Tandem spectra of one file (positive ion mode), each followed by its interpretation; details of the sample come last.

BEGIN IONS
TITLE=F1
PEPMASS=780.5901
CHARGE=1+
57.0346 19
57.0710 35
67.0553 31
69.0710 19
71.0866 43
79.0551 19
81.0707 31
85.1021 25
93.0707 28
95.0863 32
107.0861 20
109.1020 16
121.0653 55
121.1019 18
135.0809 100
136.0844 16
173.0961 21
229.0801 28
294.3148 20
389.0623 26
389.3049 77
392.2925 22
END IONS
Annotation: Ion formula C45H83NO7P+; adduct and structure open. Likely class: Glycerophospholipids. Retention 12.2 min.
Assigned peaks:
  57.0346 C3H5O+
  57.0710 C4H9+
  67.0553 C5H7+
  69.0710 C5H9+
  71.0866 C5H11+
  79.0551 C6H7+
  81.0707 C6H9+
  85.1021 C6H13+
  93.0707 C7H9+
  95.0863 C7H11+
  107.0861 C8H11+
  109.1020 C8H13+
  121.0653 C8H9O+
  121.1019 C9H13+
  135.0809 C9H11O+
  173.0961 C12H13O+
  294.3148 C20H40N+
  389.3049 C25H41O3+
  392.2925 C20H43NO4P+

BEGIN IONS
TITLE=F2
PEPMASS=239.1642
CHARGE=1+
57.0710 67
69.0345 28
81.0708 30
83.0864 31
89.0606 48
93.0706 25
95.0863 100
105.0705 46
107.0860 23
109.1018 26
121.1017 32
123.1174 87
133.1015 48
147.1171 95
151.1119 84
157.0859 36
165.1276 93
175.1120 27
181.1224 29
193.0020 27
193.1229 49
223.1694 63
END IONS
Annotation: Likely formula C14H22O3 ([M+H]+, ion C14H23O3+). Retention 12.2 min.
Assigned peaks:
  57.0710 C4H9+ (loss of C10H14O3)
  69.0345 C4H5O+ (loss of C10H18O2)
  81.0708 C6H9+ (loss of C8H14O3)
  83.0864 C6H11+ (loss of C8H12O3)
  93.0706 C7H9+ (loss of C7H14O3)
  95.0863 C7H11+ (loss of C7H12O3)
  105.0705 C8H9+ (loss of C6H14O3)
  107.0860 C8H11+ (loss of C6H12O3)
  109.1018 C8H13+ (loss of C6H10O3)
  121.1017 C9H13+ (loss of C5H10O3)
  123.1174 C9H15+ (loss of C5H8O3)
  133.1015 C10H13+ (loss of C4H10O3)
  147.1171 C11H15+ (loss of C3H8O3)
  151.1119 C10H15O+ (loss of C4H8O2)
  157.0859 C8H13O3+ (loss of C6H10)
  165.1276 C11H17O+ (loss of C3H6O2)
  175.1120 C12H15O+ (loss of C2H8O2)
  181.1224 C11H17O2+ (loss of C3H6O)
  193.1229 C12H17O2+ (loss of C2H6O)

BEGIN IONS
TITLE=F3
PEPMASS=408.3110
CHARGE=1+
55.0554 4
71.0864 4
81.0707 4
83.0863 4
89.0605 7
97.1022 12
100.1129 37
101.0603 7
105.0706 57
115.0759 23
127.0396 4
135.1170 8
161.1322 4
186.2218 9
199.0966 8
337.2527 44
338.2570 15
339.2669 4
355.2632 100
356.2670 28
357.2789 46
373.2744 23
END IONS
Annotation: Ion formula C24H42NO4+; adduct and structure open. Likely class: Steroids and steroid derivatives. Retention 12.2 min.
Assigned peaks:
  71.0864 C5H11+
  97.1022 C7H13+
  101.0603 C5H9O2+
  105.0706 C8H9+
  115.0759 C6H11O2+
  127.0396 C6H7O3+
  135.1170 C10H15+
  161.1322 C12H17+
  186.2218 C12H28N+
  199.0966 C10H15O4+
  337.2527 C24H33O+ (loss of H9NO3)
  355.2632 C24H35O2+ (loss of 2 H2O + NH3)
  373.2744 C24H37O3+ (loss of H2O + NH3)

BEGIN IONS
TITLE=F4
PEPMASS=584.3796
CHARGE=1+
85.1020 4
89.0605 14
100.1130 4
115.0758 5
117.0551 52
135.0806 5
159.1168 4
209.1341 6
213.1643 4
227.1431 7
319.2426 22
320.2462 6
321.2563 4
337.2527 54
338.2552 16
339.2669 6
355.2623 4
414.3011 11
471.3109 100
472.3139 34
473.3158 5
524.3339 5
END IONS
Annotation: Likely formula C31H50O9 ([M+NH4]+, ion C31H54NO9+). Likely class: Steroids and steroid derivatives. Retention 12.2 min.
Assigned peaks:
  85.1020 C6H13+
  115.0758 C6H11O2+
  117.0551 C5H9O3+
  135.0806 C9H11O+
  209.1341 C16H17+
  213.1643 C16H21+
  227.1431 C16H19O+
  319.2426 C24H31+
  471.3109 C29H43O5+ (loss of C2H11NO4)

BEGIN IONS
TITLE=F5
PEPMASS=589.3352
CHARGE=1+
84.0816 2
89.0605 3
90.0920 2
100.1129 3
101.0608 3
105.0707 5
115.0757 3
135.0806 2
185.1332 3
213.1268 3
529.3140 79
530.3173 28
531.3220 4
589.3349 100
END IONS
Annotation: Likely formula C31H50O9 ([M+Na]+, ion C31H50NaO9+). Likely class: Steroids and steroid derivatives. Retention 12.2 min.
Assigned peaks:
  105.0707 C8H9+
  529.3140 C29H46NaO7+ (loss of C2H4O2)
  589.3349 C31H50NaO9+ (precursor)

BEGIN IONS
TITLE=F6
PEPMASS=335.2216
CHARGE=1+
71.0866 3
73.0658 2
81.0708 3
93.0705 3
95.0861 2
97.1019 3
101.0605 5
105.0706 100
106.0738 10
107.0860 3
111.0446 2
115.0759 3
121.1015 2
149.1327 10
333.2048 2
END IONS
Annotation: Likely formula C20H30O4 ([M+H]+, ion C20H31O4+). Retention 12.3 min.
Chance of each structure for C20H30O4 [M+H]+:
  O=C(O)CCCCCCCCCCC(=O)OCCc1ccccc1 (in silico) (8%)
  1-O-hexyl 6-O-(2-phenylethyl) hexanedioate, CCCCCCOC(=O)CCCCC(=O)OCCc1ccccc1 (5%)
  other (87%)
Assigned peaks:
  101.0605 C5H9O2+
  105.0706 C8H9+
  149.1327 C11H17+ (loss of C9H14O4)

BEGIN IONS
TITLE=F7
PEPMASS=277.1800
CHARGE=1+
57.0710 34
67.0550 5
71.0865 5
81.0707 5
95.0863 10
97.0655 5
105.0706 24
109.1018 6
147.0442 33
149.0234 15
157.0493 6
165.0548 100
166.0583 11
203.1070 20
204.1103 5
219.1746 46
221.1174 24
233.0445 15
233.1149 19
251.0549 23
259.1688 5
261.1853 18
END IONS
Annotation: Ion formula C17H25O3+; adduct and structure open. Retention 12.3 min.
Assigned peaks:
  57.0710 C4H9+
  67.0550 C5H7+
  71.0865 C5H11+
  81.0707 C6H9+ (loss of C11H16O3)
  95.0863 C7H11+ (loss of C10H14O3)
  97.0655 C6H9O+ (loss of C11H16O2)
  105.0706 C8H9+ (loss of C9H16O3)
  109.1018 C8H13+ (loss of C9H12O3)
  147.0442 C9H7O2+ (loss of C8H18O)
  149.0234 C8H5O3+ (loss of C9H20)
  165.0548 C9H9O3+ (loss of C8H16)
  203.1070 C13H15O2+ (loss of C4H10O)
  219.1746 C15H23O+ (loss of C2H2O2)
  221.1174 C13H17O3+ (loss of C4H8)
  259.1688 C17H23O2+ (loss of H2O)

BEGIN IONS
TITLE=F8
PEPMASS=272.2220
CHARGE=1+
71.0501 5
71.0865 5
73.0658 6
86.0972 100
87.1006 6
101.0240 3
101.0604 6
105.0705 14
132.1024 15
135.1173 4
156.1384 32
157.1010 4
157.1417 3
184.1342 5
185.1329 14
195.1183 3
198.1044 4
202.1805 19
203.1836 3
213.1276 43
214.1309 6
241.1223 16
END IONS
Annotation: Likely formula C15H29NO3 ([M+H]+, ion C15H30NO3+). Likely class: Carboxylic acids and derivatives. Retention 12.3 min.
Assigned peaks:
  71.0501 C4H7O+
  71.0865 C5H11+
  73.0658 C4H9O+ (loss of C11H21NO2)
  86.0972 C5H12N+ (loss of C10H18O3)
  101.0604 C5H9O2+ (loss of C10H21NO)
  105.0705 C8H9+ (loss of C7H21NO3)
  132.1024 C6H14NO2+ (loss of C9H16O)
  156.1384 C9H18NO+ (loss of C6H12O2)
  184.1342 C10H18NO2+ (loss of C5H12O)
  202.1805 C11H24NO2+ (loss of C4H6O)

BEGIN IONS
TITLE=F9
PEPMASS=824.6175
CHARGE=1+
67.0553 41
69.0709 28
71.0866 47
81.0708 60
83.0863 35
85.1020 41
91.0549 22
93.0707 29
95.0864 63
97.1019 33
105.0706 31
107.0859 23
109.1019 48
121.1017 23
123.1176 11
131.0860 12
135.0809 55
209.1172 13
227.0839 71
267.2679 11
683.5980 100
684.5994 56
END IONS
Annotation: Lipid: PE 42:4 (C47H86NO8P, [M+H]+). Retention 12.3 min.
Assigned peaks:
  67.0553 C5H7+
  69.0709 C5H9+
  71.0866 C5H11+
  81.0708 C6H9+
  83.0863 C6H11+
  85.1020 C6H13+
  91.0549 C7H7+
  93.0707 C7H9+
  95.0864 C7H11+
  97.1019 C7H13+
  105.0706 C8H9+
  107.0859 C8H11+
  109.1019 C8H13+
  121.1017 C9H13+
  123.1176 C9H15+
  131.0860 C10H11+
  135.0809 C9H11O+
  209.1172 C12H17O3+
  227.0839 C11H16O3P+
  267.2679 C18H35O+
  683.5980 C45H79O4+ (loss of C2H8NO4P)

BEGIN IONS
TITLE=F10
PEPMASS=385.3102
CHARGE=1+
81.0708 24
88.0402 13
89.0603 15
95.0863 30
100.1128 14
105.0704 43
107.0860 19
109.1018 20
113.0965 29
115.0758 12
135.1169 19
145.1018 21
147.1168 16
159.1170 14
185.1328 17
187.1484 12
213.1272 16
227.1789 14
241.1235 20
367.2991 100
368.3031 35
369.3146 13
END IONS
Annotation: Ion formula C26H41O2+; adduct and structure open. Likely class: Steroids and steroid derivatives. Retention 12.3 min.
Assigned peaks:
  81.0708 C6H9+
  95.0863 C7H11+
  105.0704 C8H9+
  107.0860 C8H11+
  109.1018 C8H13+
  113.0965 C7H13O+
  115.0758 C6H11O2+
  135.1169 C10H15+
  145.1018 C11H13+
  147.1168 C11H15+
  159.1170 C12H15+
  185.1328 C14H17+
  187.1484 C14H19+ (loss of C12H22O2)
  213.1272 C15H17O+ (loss of C11H24O)
  227.1789 C17H23+ (loss of C9H18O2)
  367.2991 C26H39O+ (loss of H2O)

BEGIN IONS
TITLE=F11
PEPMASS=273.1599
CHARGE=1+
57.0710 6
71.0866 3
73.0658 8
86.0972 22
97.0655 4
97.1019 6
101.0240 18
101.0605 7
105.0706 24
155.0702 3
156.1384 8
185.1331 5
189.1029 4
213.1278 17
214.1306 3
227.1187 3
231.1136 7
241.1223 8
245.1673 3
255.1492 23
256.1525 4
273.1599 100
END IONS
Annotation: Likely formula C16H20N2O2 ([M+H]+, ion C16H21N2O2+). Retention 12.4 min.
Assigned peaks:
  57.0710 C4H9+
  71.0866 C5H11+
  73.0658 C4H9O+
  86.0972 C5H12N+ (loss of C11H9NO2)
  97.0655 C6H9O+ (loss of C10H12N2O)
  97.1019 C7H13+ (loss of C9H8N2O2)
  101.0605 C5H9O2+ (loss of C11H12N2)
  105.0706 C8H9+ (loss of C8H12N2O2)
  185.1331 C14H17+ (loss of C2H4N2O2)
  189.1029 C11H13N2O+ (loss of C5H8O)
  213.1278 C15H17O+ (loss of CH4N2O)
  227.1187 C14H15N2O+ (loss of C2H6O)
  231.1136 C13H15N2O2+ (loss of C3H6)
  255.1492 C16H19N2O+ (loss of H2O)
  273.1599 C16H21N2O2+ (precursor)

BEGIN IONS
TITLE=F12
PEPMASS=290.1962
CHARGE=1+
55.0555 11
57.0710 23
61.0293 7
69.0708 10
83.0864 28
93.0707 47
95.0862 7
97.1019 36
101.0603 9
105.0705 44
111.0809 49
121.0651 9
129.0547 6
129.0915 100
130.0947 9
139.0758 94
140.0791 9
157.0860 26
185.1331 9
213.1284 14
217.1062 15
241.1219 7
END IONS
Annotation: Likely formula C14H24O5 ([M+NH4]+, ion C14H28NO5+). Retention 12.4 min.
Assigned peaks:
  57.0710 C4H9+
  61.0293 C2H5O2+
  69.0708 C5H9+
  83.0864 C6H11+
  93.0707 C7H9+ (loss of C7H19NO5)
  95.0862 C7H11+ (loss of C7H17NO5)
  97.1019 C7H13+ (loss of C7H15NO5)
  101.0603 C5H9O2+ (loss of C9H19NO3)
  105.0705 C8H9+ (loss of C6H19NO5)
  111.0809 C7H11O+ (loss of C7H17NO4)
  121.0651 C8H9O+ (loss of C6H19NO4)
  129.0547 C6H9O3+ (loss of C8H19NO2)
  129.0915 C7H13O2+ (loss of C7H15NO3)
  139.0758 C8H11O2+ (loss of C6H17NO3)
  157.0860 C8H13O3+ (loss of C6H15NO2)

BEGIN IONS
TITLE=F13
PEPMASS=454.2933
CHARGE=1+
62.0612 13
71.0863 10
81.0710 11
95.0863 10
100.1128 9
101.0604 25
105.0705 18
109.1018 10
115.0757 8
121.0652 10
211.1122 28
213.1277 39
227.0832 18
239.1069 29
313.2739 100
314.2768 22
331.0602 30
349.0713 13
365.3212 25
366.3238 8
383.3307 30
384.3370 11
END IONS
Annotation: Level 3: LPE 16:0 | C21H44NO7P | [M+H]+. Retention 12.4 min.
Assigned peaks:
  62.0612 C2H8NO+
  71.0863 C5H11+
  81.0710 C6H9+
  95.0863 C7H11+
  100.1128 C6H14N+
  101.0604 C5H9O2+
  105.0705 C8H9+
  109.1018 C8H13+
  115.0757 C6H11O2+
  121.0652 C8H9O+
  211.1122 C15H15O+
  213.1277 C15H17O+
  227.0832 C11H16O3P+
  313.2739 C19H37O3+ (loss of C2H8NO4P)

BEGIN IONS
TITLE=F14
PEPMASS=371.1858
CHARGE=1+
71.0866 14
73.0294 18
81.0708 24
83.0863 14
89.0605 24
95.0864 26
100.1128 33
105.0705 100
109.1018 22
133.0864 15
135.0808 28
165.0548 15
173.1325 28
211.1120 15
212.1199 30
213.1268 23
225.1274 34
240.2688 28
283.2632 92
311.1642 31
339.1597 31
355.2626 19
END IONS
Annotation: Likely formula C22H26O5 ([M+H]+, ion C22H27O5+). Retention 12.6 min.
Assigned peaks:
  71.0866 C5H11+
  73.0294 C3H5O2+
  81.0708 C6H9+
  83.0863 C6H11+
  95.0864 C7H11+
  105.0705 C8H9+
  109.1018 C8H13+
  135.0808 C9H11O+
  165.0548 C9H9O3+
  173.1325 C13H17+ (loss of C9H10O5)
  211.1120 C15H15O+ (loss of C7H12O4)
  212.1199 C15H16O+•
  213.1268 C15H17O+ (loss of C7H10O4)
  225.1274 C16H17O+ (loss of C6H10O4)
  311.1642 C20H23O3+ (loss of C2H4O2)
  339.1597 C21H23O4+ (loss of CH4O)

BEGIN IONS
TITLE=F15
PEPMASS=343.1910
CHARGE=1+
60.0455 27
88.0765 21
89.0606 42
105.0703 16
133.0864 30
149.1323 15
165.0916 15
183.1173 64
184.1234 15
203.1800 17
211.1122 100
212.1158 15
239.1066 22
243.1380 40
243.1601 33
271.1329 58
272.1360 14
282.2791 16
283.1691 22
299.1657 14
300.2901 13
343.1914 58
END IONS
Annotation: Ion formula C21H27O4+; adduct and structure open. Retention 12.6 min.
Assigned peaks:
  105.0703 C8H9+
  149.1323 C11H17+ (loss of C10H10O4)
  165.0916 C10H13O2+ (loss of C11H14O2)
  183.1173 C14H15+ (loss of C7H12O4)
  203.1800 C15H23+ (loss of C6H4O4)
  211.1122 C15H15O+ (loss of C6H12O3)
  239.1066 C16H15O2+ (loss of C5H12O2)
  243.1380 C16H19O2+ (loss of C5H8O2)
  243.1601 C13H23O4+ (loss of C8H4)
  271.1329 C17H19O3+ (loss of C4H8O)
  283.1691 C19H23O2+ (loss of C2H4O2)
  299.1657 C19H23O3+ (loss of C2H4O)
  343.1914 C21H27O4+ (precursor)

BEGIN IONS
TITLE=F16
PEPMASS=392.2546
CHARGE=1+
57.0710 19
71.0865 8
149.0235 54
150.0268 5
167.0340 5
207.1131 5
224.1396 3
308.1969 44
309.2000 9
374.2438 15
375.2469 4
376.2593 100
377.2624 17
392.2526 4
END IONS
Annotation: Formula only (level 4): ion C21H34N3O4+; adduct uncertain. Retention 12.6 min.
Assigned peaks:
  57.0710 C4H9+
  71.0865 C5H11+
  149.0235 C8H5O3+
  167.0340 C8H7O4+
  207.1131 C11H15N2O2+ (loss of C10H19NO2)
  308.1969 C16H26N3O3+ (loss of C5H8O)
  374.2438 C21H32N3O3+ (loss of H2O)
  392.2526 C21H34N3O4+ (precursor)

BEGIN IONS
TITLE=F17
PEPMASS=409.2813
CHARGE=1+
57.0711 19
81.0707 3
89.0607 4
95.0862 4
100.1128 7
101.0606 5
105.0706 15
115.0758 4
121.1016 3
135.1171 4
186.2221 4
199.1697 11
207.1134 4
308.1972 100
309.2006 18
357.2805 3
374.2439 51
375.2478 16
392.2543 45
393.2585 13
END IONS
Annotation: Best ion formula, uncertain: C21H37N4O4+. Retention 12.6 min.
Assigned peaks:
  95.0862 C7H11+
  100.1128 C6H14N+
  101.0606 C5H9O2+
  105.0706 C8H9+
  135.1171 C10H15+
  199.1697 C12H23O2+
  207.1134 C11H15N2O2+
  308.1972 C16H26N3O3+ (loss of C5H11NO)
  374.2439 C21H32N3O3+ (loss of H2O + NH3)
  392.2543 C21H34N3O4+ (loss of NH3)

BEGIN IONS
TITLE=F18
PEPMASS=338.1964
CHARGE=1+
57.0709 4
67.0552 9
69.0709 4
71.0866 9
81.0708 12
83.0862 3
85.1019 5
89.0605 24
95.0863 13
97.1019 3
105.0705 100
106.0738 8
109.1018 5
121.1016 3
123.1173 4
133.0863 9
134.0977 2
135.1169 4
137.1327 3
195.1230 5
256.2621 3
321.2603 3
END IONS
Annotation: Ion formula C18H28NO5+; adduct and structure open. Retention 12.6 min.
Assigned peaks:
  67.0552 C5H7+
  71.0866 C5H11+
  81.0708 C6H9+
  85.1019 C6H13+
  95.0863 C7H11+
  105.0705 C8H9+
  109.1018 C8H13+
  123.1173 C9H15+
  195.1230 C8H19O5+ (loss of C10H9N)

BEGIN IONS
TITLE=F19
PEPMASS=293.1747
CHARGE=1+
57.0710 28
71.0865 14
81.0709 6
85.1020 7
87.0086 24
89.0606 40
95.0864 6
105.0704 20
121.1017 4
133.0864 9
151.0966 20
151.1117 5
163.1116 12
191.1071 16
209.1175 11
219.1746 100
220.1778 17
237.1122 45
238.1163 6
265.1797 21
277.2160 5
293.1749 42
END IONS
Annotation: Likely formula C17H24O4 ([M+H]+, ion C17H25O4+). Retention 12.7 min.
Assigned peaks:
  57.0710 C4H9+
  71.0865 C5H11+
  81.0709 C6H9+
  85.1020 C6H13+
  87.0086 C3H3O3+
  95.0864 C7H11+ (loss of C10H14O4)
  105.0704 C8H9+ (loss of C9H16O4)
  121.1017 C9H13+ (loss of C8H12O4)
  151.0966 C6H15O4+ (loss of C11H10)
  151.1117 C10H15O+ (loss of C7H10O3)
  163.1116 C11H15O+ (loss of C6H10O3)
  191.1071 C12H15O2+ (loss of C5H10O2)
  209.1175 C12H17O3+ (loss of C5H8O)
  219.1746 C15H23O+ (loss of C2H2O3)
  237.1122 C13H17O4+ (loss of C4H8)
  265.1797 C16H25O3+ (loss of CO)
  293.1749 C17H25O4+ (precursor)

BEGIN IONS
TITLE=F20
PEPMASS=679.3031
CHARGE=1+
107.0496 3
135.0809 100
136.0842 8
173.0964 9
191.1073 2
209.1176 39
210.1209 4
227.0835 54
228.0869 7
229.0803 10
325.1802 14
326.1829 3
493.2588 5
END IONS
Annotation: Likely formula C39H47ClO8 ([M+H]+, ion C39H48ClO8+). Likely class: Benzene and substituted derivatives. Retention 12.7 min.
Chance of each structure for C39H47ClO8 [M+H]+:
  CC(C)(c1ccc(OCC(O)CO)cc1)c1ccc(OCC(O)COc2ccc(C(C)(C)c3ccc(OCC(O)CCl)cc3)cc2)cc1 (in silico) (22%)
  other (78%)
Assigned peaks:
  135.0809 C9H11O+
  173.0964 C12H13O+
  209.1176 C12H17O3+
  227.0835 C12H16ClO2+

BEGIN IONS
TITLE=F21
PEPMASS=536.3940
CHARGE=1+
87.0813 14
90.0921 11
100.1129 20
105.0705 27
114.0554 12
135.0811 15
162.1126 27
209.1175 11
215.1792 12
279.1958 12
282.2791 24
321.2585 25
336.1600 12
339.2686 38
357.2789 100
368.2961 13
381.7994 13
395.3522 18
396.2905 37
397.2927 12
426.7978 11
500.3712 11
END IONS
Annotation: Likely formula C31H53NO6 ([M+H]+, ion C31H54NO6+). Likely class: Steroids and steroid derivatives. Retention 12.7 min.
Assigned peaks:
  87.0813 C5H11O+
  90.0921 C4H12NO+
  100.1129 C6H14N+
  105.0705 C8H9+
  114.0554 C5H8NO2+
  135.0811 C9H11O+
  162.1126 C7H16NO3+
  209.1175 C12H17O3+
  215.1792 C16H23+
  279.1958 C17H27O3+
  282.2791 C18H36NO+
  357.2789 C24H37O2+ (loss of C7H17NO4)
  395.3522 C25H47O3+ (loss of C6H7NO3)
  396.2905 C23H40O5+•

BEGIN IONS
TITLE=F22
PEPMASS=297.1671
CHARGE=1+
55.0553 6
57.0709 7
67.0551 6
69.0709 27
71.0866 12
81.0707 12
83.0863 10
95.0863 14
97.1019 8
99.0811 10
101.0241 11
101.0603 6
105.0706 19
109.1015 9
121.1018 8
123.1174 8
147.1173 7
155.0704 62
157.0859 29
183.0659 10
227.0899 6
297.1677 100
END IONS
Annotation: Likely formula C14H26O5 ([M+Na]+, ion C14H26NaO5+). This ion alone may not settle the call. Retention 12.7 min.
Assigned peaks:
  55.0553 C4H7+
  57.0709 C4H9+
  67.0551 C5H7+
  69.0709 C5H9+
  71.0866 C5H11+
  81.0707 C6H9+
  83.0863 C6H11+
  95.0863 C7H11+
  97.1019 C7H13+
  99.0811 C6H11O+ (loss of C8H15NaO4)
  101.0241 C4H5O3+ (loss of C10H21NaO2)
  101.0603 C5H9O2+ (loss of C9H17NaO3)
  105.0706 C8H9+ (loss of C6H17NaO5)
  109.1015 C8H13+ (loss of C6H13NaO5)
  121.1018 C9H13+ (loss of C5H13NaO5)
  123.1174 C9H15+ (loss of C5H11NaO5)
  147.1173 C11H15+ (loss of C3H11NaO5)
  155.0704 C8H11O3+ (loss of C6H15NaO2)
  157.0859 C8H13O3+ (loss of C6H13NaO2)
  227.0899 C9H16NaO5+ (loss of C5H10)
  297.1677 C14H26NaO5+ (precursor)

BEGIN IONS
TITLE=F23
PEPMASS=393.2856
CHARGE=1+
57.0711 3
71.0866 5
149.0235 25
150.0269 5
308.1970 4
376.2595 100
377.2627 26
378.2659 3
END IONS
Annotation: Best ion formula, uncertain: C21H37N4O3+. Retention 12.7 min.
Chance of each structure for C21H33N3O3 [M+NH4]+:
  CC(C)(C)C(=O)Nc1cc(NC(=O)C(C)(C)C)cc(NC(=O)C(C)(C)C)c1 (25%)
  other (75%)
Assigned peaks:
  71.0866 C5H11+
  149.0235 C8H5O3+
  376.2595 C21H34N3O3+ (loss of NH3)

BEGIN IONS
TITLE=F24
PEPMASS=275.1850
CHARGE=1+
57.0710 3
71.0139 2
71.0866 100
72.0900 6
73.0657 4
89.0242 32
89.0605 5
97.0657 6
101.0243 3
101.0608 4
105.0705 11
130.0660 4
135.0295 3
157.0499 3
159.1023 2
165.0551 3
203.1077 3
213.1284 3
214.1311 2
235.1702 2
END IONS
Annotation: Likely formula C14H26O5 ([M+H]+, ion C14H27O5+). Retention 12.7 min.
Assigned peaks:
  71.0866 C5H11+
  89.0242 C3H5O3+ (loss of C11H22O2)
  89.0605 C4H9O2+ (loss of C10H18O3)
  97.0657 C6H9O+ (loss of C8H18O4)
  105.0705 C8H9+ (loss of C6H18O5)

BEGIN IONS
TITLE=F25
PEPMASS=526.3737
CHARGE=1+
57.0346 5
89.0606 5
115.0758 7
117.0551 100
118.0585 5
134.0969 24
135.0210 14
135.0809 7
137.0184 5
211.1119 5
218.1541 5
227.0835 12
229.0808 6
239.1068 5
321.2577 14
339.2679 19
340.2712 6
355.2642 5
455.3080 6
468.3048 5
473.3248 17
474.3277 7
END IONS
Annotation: Ion formula C29H52NO7+; adduct and structure open. Likely class: Steroids and steroid derivatives. Retention 12.8 min.
Assigned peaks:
  57.0346 C3H5O+
  115.0758 C6H11O2+
  117.0551 C5H9O3+
  135.0809 C9H11O+
  211.1119 C15H15O+
  218.1541 C14H20NO+
  239.1068 C16H15O2+
  473.3248 C29H45O5+ (loss of 2 H2O + NH3)

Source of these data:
Sample origin: Fusarium fujikuroi
MS platform: Q Exactive
Treatment: unconditioned medium control
Material: culture extract
Medium: low-nitrogen ICI medium (6 mM NH4NO3)
Study: Fusarium
Tags: Co-Culture 10% ICI 100% ICI
MassIVE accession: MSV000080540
